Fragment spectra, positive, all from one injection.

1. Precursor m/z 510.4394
High (30-100%)	89.060; 133.086
Mid (5-30%)	85.077; 85.103; 126.104; 128.084; 177.115; 195.125; 283.175 [C12H27O7+]; 493.416
Ion C27H60NO7+, likely [M+NH4]+ of C27H56O7; structure open. RT = 354 s.
Chance of each structure for C27H56O7 [M+NH4]+: CCCCCCCCCCCCCCCOCCOCCOCCOCCOCCOCCO: 0.50; not listed: 0.50

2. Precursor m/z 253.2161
High (30-100%)	81.070 [C6H9+]; 83.086 [C6H11+]; 95.086 [C7H11+]; 97.102 [C7H13+]; 109.102 [C8H13+]; 123.117 [C9H15+]; 127.112 [C8H15O+]
Mid (5-30%)	85.102 [C6H13+]; 135.117 [C10H15+]; 217.195 [C16H25+ (loss of 2 H2O)]
Ion formula C16H29O2+; adduct and structure open. RT = 319 s

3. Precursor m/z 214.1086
High (30-100%)	173.082 [C9H9N4+ (loss of C2H3N)]; 174.090 [C9H10N4+•]; 214.108 [C11H12N5+ precursor]
Mid (5-30%)	122.072 [C6H8N3+ (loss of C5H4N2)]; 132.056 [C7H6N3+ (loss of C4H6N2)]; 133.065; 134.071 [C7H8N3+ (loss of C4H4N2)]; 175.098 [C9H11N4+ (loss of C2HN)]; 187.098 [C10H11N4+ (loss of HCN)]; 188.107 [C10H12N4+•]
Ion formula C11H12N5+; adduct and structure open. RT = 430 s

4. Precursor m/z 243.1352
High (30-100%)	161.082 [C8H9N4+ (loss of C4H6N2)]; 202.109 [C10H12N5+ (loss of C2H3N)]; 220.119; 226.180; 243.136 [C12H15N6+ precursor]
Mid (5-30%)	110.073; 120.056 [C6H6N3+]; 179.093; 203.115; 221.126
Ion formula C12H15N6+; adduct and structure open. This ion alone may not settle the call. RT = 390 s

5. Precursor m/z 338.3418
High (30-100%)	83.086 [C6H11+]; 95.086 [C7H11+]; 97.102 [C7H13+]; 321.315 [C22H41O+ (loss of NH3)]; 338.341 [C22H44NO+ precursor]
Mid (5-30%)	81.070 [C6H9+]; 109.101 [C8H13+]; 111.117 [C8H15+]; 135.117 [C10H15+]; 303.304 [C22H39+ (loss of H2O + NH3)]
Ion formula C22H44NO+; adduct and structure open. RT = 350 s

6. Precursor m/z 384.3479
High (30-100%)	338.341 [C22H44NO+ (loss of CH2O2)]; 339.345
Mid (5-30%)	81.070 [C6H9+]; 83.086 [C6H11+]; 95.086 [C7H11+]; 97.102 [C7H13+]; 111.117 [C8H15+]; 135.117 [C10H15+]; 303.304 [C22H39+ (loss of CH7NO3)]; 321.315 [C22H41O+ (loss of CH5NO2)]
Ion C23H46NO3+, likely [M+H]+ of C23H45NO3; structure open. RT = 352 s.
Chance of each structure for C23H45NO3 [M+H]+: 23-amino-23-oxotricosanoic acid, NC(=O)CCCCCCCCCCCCCCCCCCCCCC(=O)O: 0.14; not listed: 0.86

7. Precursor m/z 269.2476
High (30-100%)	81.070 [C6H9+]; 83.086 [C6H11+]; 95.086 [C7H11+]; 97.102 [C7H13+]; 109.102 [C8H13+]; 253.195; 269.247 [C17H33O2+ precursor]
Mid (5-30%)	141.055; 159.117; 227.143
Ion formula C17H33O2+; adduct and structure open. RT = 332 s

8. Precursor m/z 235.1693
High (30-100%)	235.169 [C15H23O2+ precursor]
Mid (5-30%)	95.086 [C7H11+]; 179.107 [C11H15O2+ (loss of C4H8)]
Low (0-5%)	81.070 [C6H9+]; 109.102 [C8H13+]; 121.103; 135.117 [C10H15+]; 149.135; 217.195; 219.211
Ion formula C15H23O2+; adduct and structure open. RT = 315 s

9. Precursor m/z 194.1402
High (30-100%)	85.077 [C4H9N2+]; 97.076 [C5H9N2+ (loss of C4H7N3)]; 110.072 [C5H8N3+ (loss of C4H8N2)]; 111.092 [C6H11N2+ (loss of C3H5N3)]; 112.087 [C5H10N3+ (loss of C4H6N2)]; 136.087 [C7H10N3+ (loss of C2H6N2)]; 149.084; 153.113 [C7H13N4+ (loss of C2H3N)]; 177.113; 194.140 [C9H16N5+ precursor]
Ion formula C9H16N5+; adduct and structure open. RT = 393 s

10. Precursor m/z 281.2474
High (30-100%)	81.070 [C6H9+]; 83.086 [C6H11+]; 95.086 [C7H11+]; 97.102 [C7H13+]; 109.101 [C8H13+]; 111.117 [C8H15+]; 123.117 [C9H15+]; 245.226 [C18H29+ (loss of 2 H2O)]
Mid (5-30%)	107.086 [C8H11+]; 121.101 [C9H13+]
Ion formula C18H33O2+; adduct and structure open. RT = 332 s

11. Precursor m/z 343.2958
High (30-100%)	240.232 [C15H30NO+]
Mid (5-30%)	240.209; 241.236
Low (0-5%)	89.061
Ion formula C19H39N2O3+; adduct and structure open. RT = 257 s

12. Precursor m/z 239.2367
High (30-100%)	81.071 [C6H9+]; 83.086 [C6H11+]; 85.102 [C6H13+]; 95.086 [C7H11+]; 109.101 [C8H13+]; 174.980
Mid (5-30%)	97.102 [C7H13+]; 123.118; 131.974; 200.093
Ion formula C16H31O+; adduct and structure open. RT = 351 s

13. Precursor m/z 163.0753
High (30-100%)	105.034 [C7H5O+ (loss of C3H6O)]; 163.075 [C10H11O2+ precursor]
Mid (5-30%)	106.037; 113.964; 131.974; 148.087
Low (0-5%)	83.061; 107.061
Ion formula C10H11O2+; adduct and structure open. RT = 321 s.
Chance of each structure: Benzoylacetone, CC(=O)CC(=O)c1ccccc1 as [M+H]+: 0.41; Allyl benzoate, C=CCOC(=O)c1ccccc1 as [M+H]+: 0.06; 3-hydroxypropyl benzoate, O=C(OCCCO)c1ccccc1 as [M+H-H2O]+: 0.03; not listed: 0.50

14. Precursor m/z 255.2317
High (30-100%)	81.070 [C6H9+]; 83.086 [C6H11+]; 95.086 [C7H11+]; 97.102 [C7H13+]; 107.086 [C8H11+]; 121.101 [C9H13+]; 135.117 [C10H15+]; 149.133; 219.211 [C16H27+ (loss of 2 H2O)]; 237.221 [C16H29O+ (loss of H2O)]
Ion formula C16H31O2+; adduct and structure open. RT = 312 s

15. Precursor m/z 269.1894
High (30-100%)	269.190 [C19H25O+ precursor]
Mid (5-30%)	81.070 [C6H9+]; 83.086 [C6H11+]; 95.086 [C7H11+]; 97.102 [C7H13+]; 109.101 [C8H13+]; 121.101 [C9H13+]; 123.117 [C9H15+]; 187.112 [C13H15O+ (loss of C6H10)]; 227.143 [C16H19O+ (loss of C3H6)]
Ion formula probably C19H25O+. RT = 334 s

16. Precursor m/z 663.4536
High (30-100%)	383.140 [C22H24O4P+]; 439.203 [C26H32O4P+]; 495.265 [C30H40O4P+]; 496.269; 551.328 [C34H48O4P+]; 607.391 [C38H56O4P+ (loss of C4H8)]
Mid (5-30%)	327.078; 440.206; 552.331; 608.394
Neutral formula C42H63O4P ([M+H]+); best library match Tris(2,4-di-tert-butylphenyl)phosphate, SMILES c1(C(C)(C)C)ccc(OP(=O)(Oc2ccc(C(C)(C)C)cc2C(C)(C)C)Oc2ccc(C(C)(C)C)cc2C(C)(C)C)c(C(C)(C)C)c1. RT = 366 s

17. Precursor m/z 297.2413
High (30-100%)	81.070 [C6H9+]; 83.086 [C6H11+]; 95.086 [C7H11+]; 97.102 [C7H13+]; 109.101 [C8H13+]; 121.103; 123.117 [C9H15+]; 279.232 [C18H31O2+ (loss of H2O)]; 297.241 [C18H33O3+ precursor]
Mid (5-30%)	135.117 [C10H15+]
[M+H]+ of C18H32O3. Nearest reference: FA 18:2;O; the fit is partial. RT = 327 s

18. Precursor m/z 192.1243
High (30-100%)	110.072 [C5H8N3+ (loss of C4H6N2)]; 151.100; 192.124 [C9H14N5+ precursor]
Mid (5-30%)	109.076 [C6H9N2+ (loss of C3H5N3)]; 111.080; 111.092 [C6H11N2+ (loss of C3H3N3)]; 112.087 [C5H10N3+ (loss of C4H4N2)]; 149.084; 150.105; 175.098 [C9H11N4+ (loss of NH3)]
Ion formula C9H14N5+; adduct and structure open. RT = 350 s

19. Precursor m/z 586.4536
High (30-100%)	89.060 [C4H9O2+]; 133.086 [C6H13O3+]
Mid (5-30%)	85.102 [C6H13+]; 87.046; 90.064; 117.092 [C6H13O2+]; 177.112 [C8H17O4+]; 243.237; 315.193
Low (0-5%)	569.432
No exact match. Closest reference: Polidocanol, CCCCCCCCCCCCOCCOCCOCCOCCOCCOCCOCCOCCOCCO ([M+NH4]+ 600.4681), shifted by -14.0157 (-CH2). 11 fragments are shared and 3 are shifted. Ion C29H64NO10+, neutral C29H60O10. The link is tentative. RT = 322 s

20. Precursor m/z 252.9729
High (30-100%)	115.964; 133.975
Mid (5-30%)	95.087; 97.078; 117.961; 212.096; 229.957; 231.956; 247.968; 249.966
No annotation. RT = 429 s

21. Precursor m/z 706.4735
High (30-100%)	85.102 [C6H13+]; 87.045 [C4H7O2+]; 89.060 [C4H9O2+]; 133.086 [C6H13O3+]; 247.206 [C17H27O+]; 291.231; 706.473 [C36H68NO12+ precursor]
Mid (5-30%)	121.066; 177.114 [C11H15NO+•]; 205.110 [C12H15NO2+•]
Ion formula C36H68NO12+; adduct and structure open. RT = 334 s

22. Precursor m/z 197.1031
High (30-100%)	110.072 [C5H8N3+ (loss of C3H5NO2)]; 112.087 [C5H10N3+ (loss of C3H3NO2)]; 137.082 [C6H9N4+ (loss of C2H4O2)]; 151.098 [C7H11N4+ (loss of CH2O2)]; 155.093 [C6H11N4O+ (loss of C2H2O)]; 179.095
Mid (5-30%)	85.077 [C4H9N2+]; 111.092 [C6H11N2+ (loss of C2H2N2O2)]; 138.104; 197.103 [C8H13N4O2+ precursor]
Ion formula C8H13N4O2+; adduct and structure open. RT = 389 s

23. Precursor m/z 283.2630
High (30-100%)	81.070 [C6H9+]; 83.086 [C6H11+]; 85.102 [C6H13+]; 95.086 [C7H11+]; 97.102 [C7H13+]; 109.102 [C8H13+]; 121.101 [C9H13+]; 135.117 [C10H15+]; 149.132 [C11H17+]; 247.242 [C18H31+ (loss of 2 H2O)]
Ion formula C18H35O2+; adduct and structure open. RT = 329 s

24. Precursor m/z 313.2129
High (30-100%)	91.055 [C7H7+]; 313.213 [C19H30NaO2+ precursor]
Mid (5-30%)	149.023; 149.060 [C9H9O2+]
Low (0-5%)	92.059; 95.087 [C7H11+]; 109.103; 269.195; 271.171; 279.234
Ion formula C19H30NaO2+; adduct and structure open. This ion alone may not settle the call. RT = 328 s

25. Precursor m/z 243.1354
High (30-100%)	161.082 [C8H9N4+ (loss of C4H6N2)]; 202.109 [C10H12N5+ (loss of C2H3N)]; 220.119; 243.136 [C12H15N6+ precursor]
Mid (5-30%)	107.968; 120.057; 178.960; 179.093; 203.113; 226.180
Ion formula C12H15N6+; adduct and structure open. This ion alone may not settle the call. RT = 437 s

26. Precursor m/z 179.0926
High (30-100%)	137.082 [C6H9N4+ (loss of C2H2O)]
Mid (5-30%)	95.061 [C5H7N2+ (loss of C3H4N2O)]; 138.086; 179.093 [C8H11N4O+ precursor]
Low (0-5%)	120.056 [C6H6N3+ (loss of C2H5NO)]; 161.082
Ion formula C8H11N4O+; adduct and structure open. RT = 14 s

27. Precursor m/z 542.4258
High (30-100%)	89.060 [C4H9O2+]; 133.086 [C6H13O3+]
Mid (5-30%)	85.102 [C6H13+]; 177.112 [C8H17O4+]; 243.234; 525.409
Low (0-5%)	117.093; 221.141; 371.232
Ion C27H60NO9+, likely [M+NH4]+ of C27H56O9; structure open. RT = 324 s.
Chance of each structure for C27H56O9 [M+NH4]+: CCCCCCCCCCCOCCOCCOCCOCCOCCOCCOCCOCCO: 0.18; CCCCCCCCCC(C)OCCOCCOCCOCCOCCOCCOCCOCCO (in silico): 0.10; CCCCCCCCC(CC)OCCOCCOCCOCCOCCOCCOCCOCCO (in silico): 0.04; not listed: 0.68

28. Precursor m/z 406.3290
High (30-100%)	360.324 [C22H43NNaO+ (loss of CH2O2)]; 406.329 [C23H45NNaO3+ precursor]
Mid (5-30%)	81.019; 250.178 [C13H25NNaO2+]; 361.327
Low (0-5%)	85.077; 94.027 [C3H5NNaO+]; 151.098; 165.018; 221.175
Ion C23H45NNaO3+, likely [M+Na]+ of C23H45NO3; structure open. This ion alone may not settle the call. RT = 349 s

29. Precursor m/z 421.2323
High (30-100%)	421.232 [C18H39NaO7P+ precursor]
Mid (5-30%)	146.982 [C2H5NaO4P+]; 203.044 [C6H13NaO4P+]; 221.055 [C6H15NaO5P+]; 321.144 [C12H27NaO6P+]
Low (0-5%)	141.090; 321.109 [C11H23NaO7P+]; 322.153; 357.214
Ion C18H39NaO7P+, likely [M+Na]+ of C18H39O7P; structure open. Likely class: Organic phosphoric acids and derivatives. RT = 320 s.
Chance of each structure for C18H39O7P [M+Na]+: Tri(butoxyethyl)phosphate, CCCCOCCOP(=O)(OCCOCCCC)OCCOCCCC: 0.17; not listed: 0.83

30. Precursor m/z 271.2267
High (30-100%)	81.070 [C6H9+]; 83.086 [C6H11+]; 85.102 [C6H13+]; 95.086 [C7H11+]; 97.102 [C7H13+]; 99.081 [C6H11O+]; 109.102 [C8H13+]; 113.096 [C7H13O+]; 217.195 [C16H25+ (loss of 3 H2O)]; 271.227 [C16H31O3+ precursor]
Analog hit: 12-Hydroxy lauric acid | O=C(O)CCCCCCCCCCCO | [M+H]+ | delta +54.0470 | +C4H6. 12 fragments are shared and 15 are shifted. So [M+H]+ of C16H30O3. Treat the relationship as a lead only. RT = 318 s

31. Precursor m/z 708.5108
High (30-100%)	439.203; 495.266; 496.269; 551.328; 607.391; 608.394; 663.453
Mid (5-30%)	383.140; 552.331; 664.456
Unassigned. RT = 368 s

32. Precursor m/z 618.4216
High (30-100%)	85.102 [C6H13+]; 89.060 [C4H9O2+]; 121.065 [C8H9O+]; 133.086 [C6H13O3+]; 165.091 [C10H13O2+]; 247.205 [C17H27O+]; 291.232 [C19H31O2+]; 618.420 [C32H60NO10+ precursor]
Mid (5-30%)	87.045 [C4H7O2+]; 177.112 [C8H17O4+]
Ion C32H60NO10+, likely [M+NH4]+ of C32H56O10; structure open. RT = 335 s.
Chance of each structure for C32H56O10 [M+NH4]+: CCCCCCCCCc1ccc(OCCOCCOCCOCCOCCOCCOCCOCCC(=O)O)cc1: 0.30; CCCCCCCCCc1ccc(OCCOCCOCCOCCOCCOCCOCCOCC(=O)OC)cc1: 0.03; not listed: 0.67

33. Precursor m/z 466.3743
High (30-100%)	85.102 [C6H13+]; 89.060; 133.086; 239.149 [C10H23O6+]; 421.352 [C23H49O6+ (loss of CH3NO)]
Mid (5-30%)	85.077; 97.103; 177.114; 338.192; 356.202
Ion C24H52NO7+, likely [M+NH4]+ of C24H48O7; structure open. Likely class: Carboxylic acids and derivatives. RT = 348 s

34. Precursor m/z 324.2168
High (30-100%)	81.070 [C6H9+]; 83.086 [C6H11+]; 95.086 [C7H11+]; 97.102 [C7H13+]; 121.101 [C9H13+]; 135.117 [C10H15+]; 149.023 [C8H5O3+]; 149.133 [C11H17+]; 247.242; 265.252
Ion C18H30NO4+, likely [M+NH4]+ of C18H26O4; structure open. Likely class: Benzene and substituted derivatives. RT = 327 s

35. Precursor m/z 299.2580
High (30-100%)	81.070 [C6H9+]; 83.086 [C6H11+]; 95.086 [C7H11+]; 97.102 [C7H13+]; 109.101 [C8H13+]; 111.117 [C8H15+]; 123.117 [C9H15+]; 141.127 [C9H17O+]; 245.226 [C18H29+ (loss of 3 H2O)]; 299.258 [C18H35O3+ precursor]
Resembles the [M+H]+ spectrum of FA 18:2 (m/z 281.2475); the precursor differs by +H2O. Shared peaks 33, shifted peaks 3. Ion formula C18H35O3+. Reads as water added: a hydrated form, or a less dehydrated ion of the same compound. The formula is firmer than the structure. RT = 332 s

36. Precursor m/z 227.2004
High (30-100%)	81.070 [C6H9+]; 83.086 [C6H11+]; 95.086 [C7H11+]; 97.102 [C7H13+]; 109.102 [C8H13+]; 111.117 [C8H15+]; 121.103; 135.117; 191.179 [C14H23+ (loss of 2 H2O)]; 209.190 [C14H25O+ (loss of H2O)]
Ion C14H27O2+, likely [M+H]+ of C14H26O2; structure open. RT = 329 s.
Chance of each structure: delta-Tetradecalactone, CCCCCCCCCC1CCCC(=O)O1 as [M+H]+: 0.22; gamma-Tetradecalactone, CCCCCCCCCCC1CCC(=O)O1 as [M+H]+: 0.07; hydroxytetradecanoate, CCCCCCCCCCCC(O)CC(=O)O as [M+H-H2O]+: 0.06; not listed: 0.65

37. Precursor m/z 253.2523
High (30-100%)	81.070 [C6H9+]; 83.086 [C6H11+]; 85.029; 95.086 [C7H11+]; 97.102 [C7H13+]; 109.102 [C8H13+]; 123.117 [C9H15+]; 135.117 [C10H15+]
Mid (5-30%)	85.102 [C6H13+]; 219.211 [C16H27+ (loss of CH6O)]
Ion formula C17H33O+; adduct and structure open. RT = 331 s.
Chance of each structure: Methyl hexadecanoate, CCCCCCCCCCCCCCCC(=O)OC as [M+H-H2O]+: 0.06; FA 17:0, CCCCCCCCCCCCCCCCC(=O)O as [M+H-H2O]+: 0.06; heptadec-10-en-2-one, CCCCCCC=CCCCCCCCC(C)=O as [M+H]+: 0.05; 4-hydroxyheptadecan-6-one, CCCCCCCCCCCC(=O)CC(O)CCC as [M+H-H2O]+: 0.04; not listed: 0.79

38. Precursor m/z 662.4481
High (30-100%)	85.102 [C6H13+]; 87.045 [C4H7O2+]; 89.060 [C4H9O2+]; 121.065 [C8H9O+]; 133.086 [C6H13O3+]; 247.209; 291.232 [C19H31O2+]; 662.447 [C34H64NO11+ precursor]
Mid (5-30%)	165.091 [C10H13O2+]; 205.110 [C12H15NO2+•]
Ion formula C34H64NO11+; adduct and structure open. RT = 335 s

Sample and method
MS platform: Q Exactive
Study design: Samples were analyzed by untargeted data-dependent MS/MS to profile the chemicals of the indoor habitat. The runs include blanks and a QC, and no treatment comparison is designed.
Run type: blank
Dataset: MS Human Habitat Group 4
Tags: Room, floor, furniture, environment
